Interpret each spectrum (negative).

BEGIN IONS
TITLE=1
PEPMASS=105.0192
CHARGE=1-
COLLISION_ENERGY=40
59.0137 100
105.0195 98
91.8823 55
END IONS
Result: Composition C3H5O4-; not identified further. (p = 1.00). RT = 3.7 min.
Assigned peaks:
  59.0137: C2H3O2- (CH2O2 lost)
  105.0195: C3H5O4- (precursor)

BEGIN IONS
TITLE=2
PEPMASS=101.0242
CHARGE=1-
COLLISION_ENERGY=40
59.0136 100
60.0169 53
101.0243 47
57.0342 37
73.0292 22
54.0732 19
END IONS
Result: C4H5O3-; most likely C4H6O3 as [M-H]-. No structure assigned. (p = 0.97). RT = 3.7 min.
Assigned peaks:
  57.0342: C3H5O- (CO2 lost)
  59.0136: C2H3O2- (C2H2O lost)
  73.0292: C3H5O2- (CO lost)
  101.0243: C4H5O3- (precursor)
Candidates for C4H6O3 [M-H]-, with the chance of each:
  0.06 2-Oxobutyric acid, CCC(=O)C(=O)O
  0.06 3-hydroxybut-2-enoic acid, CC(O)=CC(=O)O
  0.04 Methylmalonic acid semialdehyde, CC(C=O)C(=O)O
  0.84 something else

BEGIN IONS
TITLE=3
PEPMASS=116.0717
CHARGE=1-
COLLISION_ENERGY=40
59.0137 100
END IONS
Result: Composition C5H10NO2-; not identified further. (p = 1.00). RT = 3.8 min.
Assigned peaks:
  59.0137: C2H3O2- (C3H7N lost)

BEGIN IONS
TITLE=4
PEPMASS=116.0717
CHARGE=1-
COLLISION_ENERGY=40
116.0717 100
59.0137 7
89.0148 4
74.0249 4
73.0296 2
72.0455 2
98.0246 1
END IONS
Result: Composition C5H10NO2-; not identified further. Class: Carboxylic acids and derivatives. (p = 1.00). RT = 3.8 min.
Assigned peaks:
  59.0137: C2H3O2- (C3H7N lost)
  72.0455: C3H6NO- (C2H4O lost)
  73.0296: C3H5O2- (C2H5N lost)
  74.0249: C2H4NO2- (C3H6 lost)
  116.0717: C5H10NO2- (precursor)

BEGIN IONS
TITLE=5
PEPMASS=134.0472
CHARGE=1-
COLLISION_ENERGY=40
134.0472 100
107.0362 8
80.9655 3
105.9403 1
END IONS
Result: Composition C5H4N5-; not identified further. (p = 1.00). RT = 3.9 min.
Assigned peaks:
  107.0362: C4H3N4- (HCN lost)
  134.0472: C5H4N5- (precursor)

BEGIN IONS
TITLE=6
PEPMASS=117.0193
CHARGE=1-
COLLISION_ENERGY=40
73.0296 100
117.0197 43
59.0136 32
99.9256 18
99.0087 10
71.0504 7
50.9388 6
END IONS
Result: Composition C4H5O4-; not identified further. (p = 1.00). RT = 3.9 min.
Assigned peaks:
  59.0136: C2H3O2- (C2H2O2 lost)
  73.0296: C3H5O2- (CO2 lost)
  99.0087: C4H3O3- (H2O lost)
  117.0197: C4H5O4- (precursor)

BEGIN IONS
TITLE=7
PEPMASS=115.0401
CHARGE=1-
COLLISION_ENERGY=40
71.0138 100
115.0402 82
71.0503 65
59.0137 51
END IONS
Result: C5H7O3-; most likely C5H8O3 as [M-H]-. No structure assigned. (p = 0.96). RT = 3.9 min.
Assigned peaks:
  59.0137: C2H3O2- (C3H4O lost)
  71.0138: C3H3O2- (C2H4O lost)
  71.0503: C4H7O- (CO2 lost)
  115.0402: C5H7O3- (precursor)
Candidates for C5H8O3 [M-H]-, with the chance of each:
  0.18 5-oxopentanoate, O=CCCCC(=O)O
  0.82 something else

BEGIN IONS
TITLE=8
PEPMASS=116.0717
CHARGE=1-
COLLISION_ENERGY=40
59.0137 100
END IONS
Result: Composition C5H10NO2-; not identified further. (p = 1.00). RT = 4.0 min.
Assigned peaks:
  59.0137: C2H3O2- (C3H7N lost)

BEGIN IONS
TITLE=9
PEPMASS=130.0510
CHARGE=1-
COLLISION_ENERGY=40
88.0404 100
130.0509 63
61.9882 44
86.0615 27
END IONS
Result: Composition C5H8NO3-; not identified further. Class: Carboxylic acids and derivatives. (p = 0.98). RT = 4.0 min.
Assigned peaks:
  86.0615: C4H8NO- (CO2 lost)
  88.0404: C3H6NO2- (C2H2O lost)
  130.0509: C5H8NO3- (precursor)

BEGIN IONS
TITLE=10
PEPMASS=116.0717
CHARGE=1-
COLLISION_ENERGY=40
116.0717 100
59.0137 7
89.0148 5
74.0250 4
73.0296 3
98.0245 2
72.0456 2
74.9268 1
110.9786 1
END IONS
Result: Composition C5H10NO2-; not identified further. Class: Carboxylic acids and derivatives. (p = 1.00). RT = 4.0 min.
Assigned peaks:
  59.0137: C2H3O2- (C3H7N lost)
  72.0456: C3H6NO- (C2H4O lost)
  73.0296: C3H5O2- (C2H5N lost)
  74.0250: C2H4NO2- (C3H6 lost)
  116.0717: C5H10NO2- (precursor)

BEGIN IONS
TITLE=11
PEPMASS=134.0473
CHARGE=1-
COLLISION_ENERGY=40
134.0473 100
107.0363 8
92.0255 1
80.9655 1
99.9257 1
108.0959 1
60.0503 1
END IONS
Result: Composition C5H4N5-; not identified further. (p = 1.00). RT = 4.0 min.
Assigned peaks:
  92.0255: C4H2N3- (CH2N2 lost)
  107.0363: C4H3N4- (HCN lost)
  134.0473: C5H4N5- (precursor)

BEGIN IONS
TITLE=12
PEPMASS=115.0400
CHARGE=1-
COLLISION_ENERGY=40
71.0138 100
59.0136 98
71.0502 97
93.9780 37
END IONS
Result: C5H7O3-; most likely C5H8O3 as [M-H]-. No structure assigned. (p = 0.90). RT = 4.1 min.
Assigned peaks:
  59.0136: C2H3O2- (C3H4O lost)
  71.0138: C3H3O2- (C2H4O lost)
  71.0502: C4H7O- (CO2 lost)
Candidates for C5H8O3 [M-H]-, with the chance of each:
  0.14 dimethyloxirane-2-carboxylic acid, CC1(C)OC1C(=O)O
  0.12 5-oxopentanoate, O=CCCCC(=O)O
  0.10 5-hydroxypent-4-enoic acid, O=C(O)CCC=CO (in silico)
  0.64 something else

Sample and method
Sample origin: Homo sapiens
Instrument: Thermo Q Exactive Plus Orbitrap
This injection: material: peripheral blood myeloid cells; clinical group: glioblastoma; treatment: PBMC; chromatography: HILIC; Water''s Xbridge amide (100 x 3mm, 3.5 um)
Dataset: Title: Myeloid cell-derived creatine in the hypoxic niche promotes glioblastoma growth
